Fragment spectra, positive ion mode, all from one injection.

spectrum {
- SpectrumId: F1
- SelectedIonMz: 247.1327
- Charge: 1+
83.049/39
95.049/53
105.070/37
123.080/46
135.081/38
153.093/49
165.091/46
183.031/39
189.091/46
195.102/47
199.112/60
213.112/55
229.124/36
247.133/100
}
The ion is C15H19O3+. It comes off at 1.4 min.
Peaks: 83.049 C5H7O+ | 95.049 C6H7O+ | 105.070 C8H9+ | 165.091 C10H13O2+ | 189.091 C12H13O2+ | 195.102 C11H15O3+ | 199.112 C14H15O+ | 247.133 C15H19O3+ precursor

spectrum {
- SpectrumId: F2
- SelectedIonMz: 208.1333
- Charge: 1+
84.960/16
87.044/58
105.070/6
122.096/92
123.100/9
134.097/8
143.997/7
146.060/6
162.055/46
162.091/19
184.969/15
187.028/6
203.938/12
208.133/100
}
The ion is C12H18NO2+. It comes off at 0.6 min.
Peaks: 87.044 C4H7O2+ | 105.070 C8H9+ | 122.096 C8H12N+ | 134.097 C9H12N+ | 146.060 C9H8NO+ | 162.091 C10H12NO+ | 208.133 C12H18NO2+ precursor
Possible structures for C12H18NO2 [M]+ (probability): 4-(2,4,6-trimethylpyridin-1-ium-1-yl)butanoic acid, Cc1cc(C)[n+](CCCC(=O)O)c(C)c1 (20%) | other (80%)

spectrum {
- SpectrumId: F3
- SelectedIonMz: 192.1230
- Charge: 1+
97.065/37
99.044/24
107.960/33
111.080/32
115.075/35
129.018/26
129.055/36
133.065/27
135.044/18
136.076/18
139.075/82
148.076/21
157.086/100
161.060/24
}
Ion C8H18NO4+, likely [M+NH4]+ of C8H14O4; structure open. It comes off at 0.5 min.
Peaks: 97.065 C6H9O+ | 99.044 C5H7O2+ | 111.080 C7H11O+ | 115.075 C6H11O2+ | 129.055 C6H9O3+ | 139.075 C8H11O2+ | 157.086 C8H13O3+

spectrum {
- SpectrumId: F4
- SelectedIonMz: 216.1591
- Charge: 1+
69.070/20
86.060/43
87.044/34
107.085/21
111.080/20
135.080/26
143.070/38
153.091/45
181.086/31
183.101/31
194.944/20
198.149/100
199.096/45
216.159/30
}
Ion C11H22NO3+, likely [M+H]+ of C11H21NO3; structure open. It comes off at 1.6 min.
Peaks: 69.070 C5H9+ | 86.060 C4H8NO+ | 87.044 C4H7O2+ | 107.085 C8H11+ | 111.080 C7H11O+ | 143.070 C7H11O3+ | 153.091 C9H13O2+ | 198.149 C11H20NO2+ | 216.159 C11H22NO3+ precursor

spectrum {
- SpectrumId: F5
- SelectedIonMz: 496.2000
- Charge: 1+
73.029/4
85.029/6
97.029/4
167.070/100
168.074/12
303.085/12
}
Ion C20H34NO13+, likely [M+NH4]+ of C20H30O13; structure open. It comes off at 0.6 min.
Peaks: 85.029 C4H5O2+ | 167.070 C9H11O3+

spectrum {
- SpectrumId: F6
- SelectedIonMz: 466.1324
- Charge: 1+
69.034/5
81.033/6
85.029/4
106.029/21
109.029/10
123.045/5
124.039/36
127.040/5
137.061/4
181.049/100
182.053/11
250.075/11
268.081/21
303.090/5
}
Ion C21H24NO11+, likely [M+H]+ of C21H23NO11; structure open. It comes off at 1.8 min.
Peaks: 69.034 C4H5O+ | 81.033 C5H5O+ | 106.029 C6H4NO+ | 109.029 C6H5O2+ | 123.045 C7H7O2+ | 124.039 C6H6NO2+ | 181.049 C9H9O4+ | 268.081 C12H14NO6+

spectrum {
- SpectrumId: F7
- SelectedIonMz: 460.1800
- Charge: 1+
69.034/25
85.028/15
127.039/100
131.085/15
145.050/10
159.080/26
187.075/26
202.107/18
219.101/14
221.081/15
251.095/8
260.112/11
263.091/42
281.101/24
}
Ion C20H30NO11+, likely [M+NH4]+ of C20H26O11; structure open. It comes off at 1.7 min.
Peaks: 69.034 C4H5O+ | 85.028 C4H5O2+ | 127.039 C6H7O3+ | 131.085 C10H11+ | 145.050 C6H9O4+ | 159.080 C11H11O+ | 187.075 C12H11O2+ | 202.107 C9H16NO4+ | 219.101 C13H15O3+ | 221.081 C12H13O4+ | 260.112 C11H18NO6+ | 263.091 C14H15O5+ | 281.101 C14H17O6+

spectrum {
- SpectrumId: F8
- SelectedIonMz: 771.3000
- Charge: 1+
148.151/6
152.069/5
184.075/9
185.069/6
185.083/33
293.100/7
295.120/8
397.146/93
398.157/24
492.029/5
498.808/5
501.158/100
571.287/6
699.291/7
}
The ion is C34H52NaO18+. It comes off at 1.7 min.
Peaks: 699.291 C33H47O16+

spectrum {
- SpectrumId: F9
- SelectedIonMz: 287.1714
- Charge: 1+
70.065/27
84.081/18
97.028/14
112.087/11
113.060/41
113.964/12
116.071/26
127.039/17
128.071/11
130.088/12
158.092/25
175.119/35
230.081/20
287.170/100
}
Ion C12H23N4O4+, likely [M+H]+ of C12H22N4O4; structure open. It comes off at 0.4 min.
Peaks: 70.065 C4H8N+ | 84.081 C5H10N+ | 97.028 C5H5O2+ | 112.087 C5H10N3+ | 113.060 C6H9O2+ | 116.071 C5H10NO2+ | 127.039 C6H7O3+ | 128.071 C6H10NO2+ | 158.092 C6H12N3O2+ | 175.119 C6H15N4O2+ | 287.170 C12H23N4O4+ precursor
Possible structures for C12H22N4O4 [M+H]+ (probability): CC(=O)CCCC(=O)NC(CCCNC(=N)N)C(=O)O (in silico) (13%) | other (87%)

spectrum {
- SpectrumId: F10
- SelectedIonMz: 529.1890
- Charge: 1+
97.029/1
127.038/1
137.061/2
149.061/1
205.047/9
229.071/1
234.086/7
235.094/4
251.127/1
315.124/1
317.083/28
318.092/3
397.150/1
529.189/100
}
Ion C22H34NaO13+, likely [M+Na]+ of C22H34O13; structure open. It comes off at 1.8 min.
Peaks: 127.038 C6H7O3+ | 205.047 C9H10NaO4+ | 229.071 C10H13O6+ | 235.094 C11H16NaO4+ | 251.127 C14H19O4+ | 317.083 C11H18NaO9+ | 397.150 C19H25O9+ | 529.189 C22H34NaO13+ precursor

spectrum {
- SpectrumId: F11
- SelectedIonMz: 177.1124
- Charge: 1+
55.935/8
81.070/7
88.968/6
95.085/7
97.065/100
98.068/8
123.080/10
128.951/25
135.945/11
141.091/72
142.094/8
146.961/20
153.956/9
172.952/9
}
Ion C8H17O4+, likely [M+H]+ of C8H16O4; structure open. It comes off at 0.6 min.
Peaks: 81.070 C6H9+ | 95.085 C7H11+ | 97.065 C6H9O+ | 141.091 C8H13O2+
Possible structures for C8H16O4 [M+H]+ (probability): CC(O)C1(O)CCC(O)OC1C (in silico) (18%) | 2,3-Dihydropyrenophorolic acid, CC(O)CCC(O)CCC(=O)O (4%) | other (78%)

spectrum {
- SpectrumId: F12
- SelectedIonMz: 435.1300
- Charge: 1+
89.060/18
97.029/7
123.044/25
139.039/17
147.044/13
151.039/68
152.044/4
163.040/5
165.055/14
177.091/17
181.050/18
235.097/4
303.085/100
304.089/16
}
Ion C21H23O10+, likely [M+H]+ of C21H22O10; structure open. It comes off at 1.5 min.
Peaks: 89.060 C4H9O2+ | 97.029 C5H5O2+ | 123.044 C7H7O2+ | 139.039 C7H7O3+ | 147.044 C9H7O2+ | 151.039 C8H7O3+ | 163.040 C9H7O3+ | 165.055 C9H9O3+ | 177.091 C11H13O2+ | 181.050 C9H9O4+ | 235.097 C13H15O4+ | 303.085 C16H15O6+
Possible structures for C21H22O10 [M+H]+ (probability): OCC1OC2(Cc3c(cc(O)c4c3OC(c3ccc(O)c(O)c3)C(O)C4)O2)C(O)C1O (10%) | Oc1ccc(C2Oc3c(c(O)cc4c3CC3(OCC(O)C(O)C3O)O4)CC2O)cc1O (8%) | other (82%)

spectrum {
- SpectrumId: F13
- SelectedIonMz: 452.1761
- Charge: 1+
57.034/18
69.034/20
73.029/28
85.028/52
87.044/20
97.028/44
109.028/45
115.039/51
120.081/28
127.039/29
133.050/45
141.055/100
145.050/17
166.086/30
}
The ion is C18H30NO12+. It comes off at 0.4 min.
Peaks: 57.034 C3H5O+ | 69.034 C4H5O+ | 73.029 C3H5O2+ | 85.028 C4H5O2+ | 87.044 C4H7O2+ | 97.028 C5H5O2+ | 109.028 C6H5O2+ | 115.039 C5H7O3+ | 127.039 C6H7O3+ | 133.050 C5H9O4+ | 141.055 C7H9O3+ | 145.050 C6H9O4+ | 166.086 C9H12NO2+

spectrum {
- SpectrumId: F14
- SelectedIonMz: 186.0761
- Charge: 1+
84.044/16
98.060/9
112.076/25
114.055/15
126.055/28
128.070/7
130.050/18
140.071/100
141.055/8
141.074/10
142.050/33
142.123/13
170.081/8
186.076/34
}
The ion is C8H12NO4+. It comes off at 0.4 min.
Peaks: 84.044 C4H6NO+ | 98.060 C5H8NO+ | 112.076 C6H10NO+ | 114.055 C5H8NO2+ | 126.055 C6H8NO2+ | 128.070 C6H10NO2+ | 130.050 C5H8NO3+ | 140.071 C7H10NO2+ | 141.055 C7H9O3+ | 142.050 C6H8NO3+ | 186.076 C8H12NO4+ precursor

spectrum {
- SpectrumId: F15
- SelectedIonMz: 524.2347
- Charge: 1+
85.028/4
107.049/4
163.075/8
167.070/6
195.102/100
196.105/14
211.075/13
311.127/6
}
Ion C22H38NO13+, likely [M+NH4]+ of C22H34O13; structure open. It comes off at 1.8 min.
Peaks: 85.028 C4H5O2+ | 163.075 C10H11O2+ | 167.070 C9H11O3+ | 195.102 C11H15O3+ | 211.075 C14H11O2+

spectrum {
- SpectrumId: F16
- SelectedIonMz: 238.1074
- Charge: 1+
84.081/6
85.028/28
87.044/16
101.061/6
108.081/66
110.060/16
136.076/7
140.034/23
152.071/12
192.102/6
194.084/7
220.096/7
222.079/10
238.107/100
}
The ion is C12H16NO4+. It comes off at 0.4 min.
Peaks: 84.081 C5H10N+ | 85.028 C4H5O2+ | 87.044 C4H7O2+ | 101.061 C5H9O2+ | 108.081 C7H10N+ | 110.060 C6H8NO+ | 136.076 C8H10NO+ | 140.034 C6H6NO3+ | 152.071 C8H10NO2+ | 192.102 C11H14NO2+ | 220.096 C12H14NO3+ | 238.107 C12H16NO4+ precursor

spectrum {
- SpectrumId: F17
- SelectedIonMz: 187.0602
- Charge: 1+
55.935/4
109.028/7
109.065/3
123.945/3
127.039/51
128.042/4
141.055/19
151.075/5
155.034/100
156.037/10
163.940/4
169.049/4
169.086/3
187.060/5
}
Ion C8H11O5+, likely [M+H]+ of C8H10O5; structure open. It comes off at 1.5 min.
Peaks: 109.028 C6H5O2+ | 127.039 C6H7O3+ | 141.055 C7H9O3+ | 155.034 C7H7O4+ | 187.060 C8H11O5+ precursor
Possible structures for C8H10O5 [M+H]+ (probability): 5,6-dimethoxybenzene-1,2,4-triol, COc1c(O)cc(O)c(O)c1OC (8%) | 3,6-dimethoxybenzene-1,2,4-triol, COc1cc(O)c(OC)c(O)c1O (in silico) (7%) | 2,4-dimethoxybenzene-1,3,5-triol, COc1c(O)cc(O)c(OC)c1O (4%) | 4R-Talactone B, COC(=O)CC1=C(O)C(=O)OC1C (4%) | other (77%)

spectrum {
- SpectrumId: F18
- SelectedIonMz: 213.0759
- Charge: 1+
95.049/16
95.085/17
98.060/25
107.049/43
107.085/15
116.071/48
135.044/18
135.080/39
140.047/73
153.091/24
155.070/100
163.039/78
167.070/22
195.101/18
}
Ion C10H13O5+, likely [M+H]+ of C10H12O5; structure open. It comes off at 1.5 min.
Peaks: 95.049 C6H7O+ | 95.085 C7H11+ | 107.049 C7H7O+ | 107.085 C8H11+ | 135.044 C8H7O2+ | 155.070 C8H11O3+ | 163.039 C9H7O3+ | 167.070 C9H11O3+
Possible structures for C10H12O5 [M+H]+ (probability): Danielone, COc1cc(C(=O)CO)cc(OC)c1O (52%) | 2-hydroxy-1-(3-hydroxy-2,4-dimethoxyphenyl)ethanone, COc1ccc(C(=O)CO)c(OC)c1O (3%) | other (45%)

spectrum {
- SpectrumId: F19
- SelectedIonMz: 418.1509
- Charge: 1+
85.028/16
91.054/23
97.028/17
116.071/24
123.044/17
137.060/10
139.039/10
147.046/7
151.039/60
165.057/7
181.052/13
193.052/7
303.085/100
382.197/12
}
Ion C21H24NO8+, likely [M+H]+ of C21H23NO8; structure open. It comes off at 1.6 min.
Peaks: 85.028 C4H5O2+ | 91.054 C7H7+ | 97.028 C5H5O2+ | 116.071 C5H10NO2+ | 123.044 C7H7O2+ | 137.060 C8H9O2+ | 139.039 C7H7O3+ | 151.039 C8H7O3+ | 303.085 C16H15O6+
Possible structures for C21H23NO8 [M+H]+ (probability): O=C(O)C1CCCN1Cc1c(O)cc(O)c2c1OC(c1ccc(O)c(O)c1)C(O)C2 (in silico) (17%) | other (83%)

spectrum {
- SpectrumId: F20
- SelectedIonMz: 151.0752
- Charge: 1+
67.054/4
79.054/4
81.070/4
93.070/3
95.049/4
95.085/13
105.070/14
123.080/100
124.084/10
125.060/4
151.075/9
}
The ion is C9H11O2+. It comes off at 1.7 min.
Peaks: 67.054 C5H7+ | 79.054 C6H7+ | 95.049 C6H7O+ | 95.085 C7H11+ | 105.070 C8H9+ | 125.060 C7H9O2+ | 151.075 C9H11O2+ precursor

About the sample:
Species: Homo sapiens
Instrument: Q Exactive
Study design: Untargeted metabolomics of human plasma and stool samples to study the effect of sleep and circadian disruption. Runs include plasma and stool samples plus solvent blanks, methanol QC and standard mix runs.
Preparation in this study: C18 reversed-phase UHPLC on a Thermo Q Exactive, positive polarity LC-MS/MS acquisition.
Material: feces
Method: C18 RP-UHPLC, positive mode, Q Exactive
Dataset: ONR HumanStudy
